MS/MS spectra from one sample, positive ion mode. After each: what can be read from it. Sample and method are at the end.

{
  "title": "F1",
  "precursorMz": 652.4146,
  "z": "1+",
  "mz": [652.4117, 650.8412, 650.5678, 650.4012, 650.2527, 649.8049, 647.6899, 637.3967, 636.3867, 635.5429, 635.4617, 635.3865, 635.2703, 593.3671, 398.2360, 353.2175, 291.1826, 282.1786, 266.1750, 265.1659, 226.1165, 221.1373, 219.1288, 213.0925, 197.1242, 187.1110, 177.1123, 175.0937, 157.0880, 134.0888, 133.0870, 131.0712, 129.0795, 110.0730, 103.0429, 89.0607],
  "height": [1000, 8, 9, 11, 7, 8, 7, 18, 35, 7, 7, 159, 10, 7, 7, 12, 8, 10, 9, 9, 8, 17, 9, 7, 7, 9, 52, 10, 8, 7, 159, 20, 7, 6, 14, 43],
  "assignment": ["C28H62NO15+ (precursor)", "", "", "", "", "", "", "", "C27H58NO15+ loss of CH4", "", "", "C28H59O15+ loss of NH3", "", "", "", "C16H33O8+", "", "", "C15H24NO3+", "C12H25O6+", "", "C10H21O5+", "", "C14H13O2+", "", "C13H15O+", "C8H17O4+", "", "", "", "C6H13O3+", "C6H11O3+", "", "", "", "C4H9O2+"]
}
The ion is C28H62NO15+. Class: Organooxygen compounds. Observed at 3.0 min.

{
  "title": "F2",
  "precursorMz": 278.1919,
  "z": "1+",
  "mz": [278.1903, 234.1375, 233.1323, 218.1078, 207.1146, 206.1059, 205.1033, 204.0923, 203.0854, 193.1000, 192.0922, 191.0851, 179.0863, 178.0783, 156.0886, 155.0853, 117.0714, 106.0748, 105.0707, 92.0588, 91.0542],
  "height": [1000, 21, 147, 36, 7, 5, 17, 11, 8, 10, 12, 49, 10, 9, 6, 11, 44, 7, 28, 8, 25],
  "assignment": ["C20H24N+ (precursor)", "", "C18H17+ loss of C2H7N", "", "C16H15+ loss of C4H9N", "", "C16H13+ loss of C4H11N", "", "", "C15H13+ loss of C5H11N", "", "C15H11+ loss of C5H13N", "C14H11+ loss of C6H13N", "", "", "C12H11+", "C9H9+", "", "C8H9+", "", "C7H7+ benzyl/tropylium"]
}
C20H23N, seen as [M+H]+. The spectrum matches Amitriptyline, CN(C)CCC=C1c2ccccc2CCc2ccccc21 (MSI level 2). Class: Dibenzocycloheptenes. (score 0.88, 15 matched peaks). Observed at 4.1 min.

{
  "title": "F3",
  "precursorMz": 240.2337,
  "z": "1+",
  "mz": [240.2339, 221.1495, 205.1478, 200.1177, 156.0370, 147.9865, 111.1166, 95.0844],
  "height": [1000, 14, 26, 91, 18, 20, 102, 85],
  "assignment": ["C15H30NO+ (precursor)", "", "", "", "", "", "C8H15+", "C7H11+"]
}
The ion is C15H30NO+. Possibly formed in the source. Observed at 4.6 min.

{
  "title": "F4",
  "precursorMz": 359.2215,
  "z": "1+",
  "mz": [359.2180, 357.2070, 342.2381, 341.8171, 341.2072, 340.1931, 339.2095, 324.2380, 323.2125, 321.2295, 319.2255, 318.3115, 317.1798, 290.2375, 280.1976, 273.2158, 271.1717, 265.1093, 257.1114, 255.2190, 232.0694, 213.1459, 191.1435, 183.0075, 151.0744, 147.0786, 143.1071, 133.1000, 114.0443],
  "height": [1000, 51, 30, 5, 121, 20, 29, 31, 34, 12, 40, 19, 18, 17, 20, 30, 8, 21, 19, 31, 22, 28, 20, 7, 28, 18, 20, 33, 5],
  "assignment": ["C20H32NaO4+ (precursor)", "", "", "", "C20H30NaO3+ loss of H2O", "", "", "", "", "", "", "", "", "", "", "C17H30NaO+ loss of C3H2O3", "C18H23O2+ loss of C2H9NaO2", "", "C14H18NaO3+", "", "", "", "C13H19O+", "", "", "", "C8H15O2+", "", ""]
}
Ion C20H32NaO4+, likely [M+Na]+ of C20H32O4; structure open. This ion alone may not settle the call. Observed at 4.8 min.

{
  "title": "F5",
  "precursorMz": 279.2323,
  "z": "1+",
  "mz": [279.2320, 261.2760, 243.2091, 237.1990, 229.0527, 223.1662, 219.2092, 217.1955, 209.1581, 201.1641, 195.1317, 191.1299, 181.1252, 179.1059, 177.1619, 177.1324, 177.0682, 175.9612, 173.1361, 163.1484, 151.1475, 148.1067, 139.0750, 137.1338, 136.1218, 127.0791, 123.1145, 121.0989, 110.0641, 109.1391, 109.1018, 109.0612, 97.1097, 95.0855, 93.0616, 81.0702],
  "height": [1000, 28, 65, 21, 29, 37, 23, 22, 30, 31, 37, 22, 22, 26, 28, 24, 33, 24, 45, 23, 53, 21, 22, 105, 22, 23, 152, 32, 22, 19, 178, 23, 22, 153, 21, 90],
  "assignment": ["C18H31O2+ (precursor)", "", "C18H27+ loss of 2 H2O", "", "", "", "C16H27+ loss of C2H4O2", "C16H25+ loss of C2H6O2", "", "C15H21+ loss of C3H10O2", "", "", "", "C11H15O2+", "C13H21+", "", "", "", "", "C12H19+", "C11H19+", "", "C8H11O2+", "C10H17+", "", "", "", "", "", "", "C8H13+", "", "", "C7H11+", "", "C6H9+"]
}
The ion is C18H31O2+. Observed at 5.9 min.

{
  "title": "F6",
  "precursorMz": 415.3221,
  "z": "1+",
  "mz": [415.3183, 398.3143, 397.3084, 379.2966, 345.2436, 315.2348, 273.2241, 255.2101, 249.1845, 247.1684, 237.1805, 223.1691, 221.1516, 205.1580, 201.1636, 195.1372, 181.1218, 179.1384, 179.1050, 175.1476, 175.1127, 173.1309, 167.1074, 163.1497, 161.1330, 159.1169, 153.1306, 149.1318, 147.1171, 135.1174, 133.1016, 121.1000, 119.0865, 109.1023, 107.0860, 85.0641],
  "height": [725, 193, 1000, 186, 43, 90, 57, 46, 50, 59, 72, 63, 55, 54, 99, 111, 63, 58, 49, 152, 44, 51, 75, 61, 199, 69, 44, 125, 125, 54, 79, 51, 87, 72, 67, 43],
  "assignment": ["C27H43O3+ (precursor)", "", "C27H41O2+ loss of H2O", "C27H39O+ loss of 2 H2O", "C22H33O3+ loss of C5H10", "C21H31O2+", "C19H29O+", "C19H27+", "C16H25O2+", "C16H23O2+", "", "C14H23O2+", "C14H21O2+", "C14H21O+", "C15H21+", "C12H19O2+", "C11H17O2+", "", "C11H15O2+", "C13H19+", "C12H15O+", "C13H17+", "C10H15O2+", "C12H19+", "C12H17+", "C12H15+", "", "C11H17+", "C11H15+", "C10H15+", "C10H13+", "C9H13+", "C9H11+", "C8H13+", "C8H11+", "C5H9O+"]
}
The ion is C27H43O3+. Observed at 6.4 min.

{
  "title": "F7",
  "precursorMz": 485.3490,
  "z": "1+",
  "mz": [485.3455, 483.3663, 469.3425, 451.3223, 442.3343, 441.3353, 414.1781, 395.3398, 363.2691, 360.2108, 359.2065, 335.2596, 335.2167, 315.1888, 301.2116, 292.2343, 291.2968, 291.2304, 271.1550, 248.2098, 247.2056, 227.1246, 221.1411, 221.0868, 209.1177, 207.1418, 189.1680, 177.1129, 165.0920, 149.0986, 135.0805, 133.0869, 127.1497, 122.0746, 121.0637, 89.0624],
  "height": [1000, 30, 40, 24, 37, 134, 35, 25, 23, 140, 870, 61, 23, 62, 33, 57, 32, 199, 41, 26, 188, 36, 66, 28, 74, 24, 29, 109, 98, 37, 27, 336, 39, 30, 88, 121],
  "assignment": ["C27H49O7+ (precursor)", "", "", "", "", "", "", "", "", "", "C18H31O7+", "C21H35O3+", "", "", "", "", "", "C19H31O2+", "C14H23O5+", "", "C17H27O+", "", "", "", "C12H17O3+", "", "", "", "C10H13O2+", "", "", "", "C9H19+", "", "C8H9O+", ""]
}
Ion C27H49O7+, likely [M+H]+ of C27H48O7; structure open. Class: Benzene and substituted derivatives. Observed at 6.5 min.
Candidates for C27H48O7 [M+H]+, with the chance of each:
- CCCCCCC(C)(C)c1ccc(OCCOCCOCCOCCOCCOCCO)cc1, p=0.26
- CCCCCCCCCc1ccc(OCCOCCOCCOCCOCCOCCO)cc1, p=0.05
- other, p=0.69

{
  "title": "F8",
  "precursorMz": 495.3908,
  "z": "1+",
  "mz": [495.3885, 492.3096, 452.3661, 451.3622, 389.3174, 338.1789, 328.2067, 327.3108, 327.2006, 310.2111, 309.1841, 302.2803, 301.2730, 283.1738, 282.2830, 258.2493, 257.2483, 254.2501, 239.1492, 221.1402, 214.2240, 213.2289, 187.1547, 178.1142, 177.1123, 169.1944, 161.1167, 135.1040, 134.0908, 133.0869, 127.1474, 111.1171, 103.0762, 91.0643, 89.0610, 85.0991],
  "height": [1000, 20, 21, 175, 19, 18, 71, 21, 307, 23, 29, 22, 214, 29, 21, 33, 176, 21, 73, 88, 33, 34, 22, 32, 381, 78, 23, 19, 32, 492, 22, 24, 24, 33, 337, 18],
  "assignment": ["C26H55O8+ (precursor)", "", "", "C24H51O7+ loss of C2H4O", "", "", "", "", "C14H31O8+", "", "", "", "C18H37O3+", "C12H27O7+", "", "", "C16H33O2+", "", "C10H23O6+", "C10H21O5+", "", "", "", "", "C8H17O4+", "C12H25+", "C8H17O3+", "", "", "C6H13O3+", "C9H19+", "C8H15+", "C5H11O2+", "", "C4H9O2+", ""]
}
Ion C26H55O8+, likely [M+H]+ of C26H54O8; structure open. Class: Organooxygen compounds. Observed at 6.7 min.
Candidates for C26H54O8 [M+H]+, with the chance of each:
- Dodecylheptaglycol, CCCCCCCCCCCCOCCOCCOCCOCCOCCOCCOCCO, p=0.48
- other, p=0.52

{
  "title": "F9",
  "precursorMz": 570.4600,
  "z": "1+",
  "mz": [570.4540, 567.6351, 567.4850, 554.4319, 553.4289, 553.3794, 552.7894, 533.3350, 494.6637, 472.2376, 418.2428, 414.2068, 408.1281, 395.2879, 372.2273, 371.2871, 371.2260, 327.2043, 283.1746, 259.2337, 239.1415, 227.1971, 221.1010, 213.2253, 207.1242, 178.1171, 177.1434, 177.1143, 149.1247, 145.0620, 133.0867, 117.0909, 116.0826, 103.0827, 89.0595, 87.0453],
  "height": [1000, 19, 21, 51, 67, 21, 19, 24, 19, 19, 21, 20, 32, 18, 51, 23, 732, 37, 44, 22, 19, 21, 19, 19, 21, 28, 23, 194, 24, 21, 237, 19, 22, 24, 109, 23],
  "assignment": ["C29H64NO9+ (precursor)", "", "", "C28H60NO9+ loss of CH4", "C29H61O9+ loss of NH3", "", "", "", "", "", "", "", "", "", "", "", "C16H35O9+", "C14H31O8+", "C12H27O7+", "", "", "", "", "", "", "", "", "", "", "", "C6H13O3+", "", "", "", "C4H9O2+", ""]
}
The ion is C29H64NO9+. Observed at 6.9 min.

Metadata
Sample origin: Homo sapiens
MS platform: maXis
Preparation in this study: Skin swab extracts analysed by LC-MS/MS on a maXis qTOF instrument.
Sample metadata: material: skin swab extract
Title: skin swabs
Keywords: skin swabs, lesions
MassIVE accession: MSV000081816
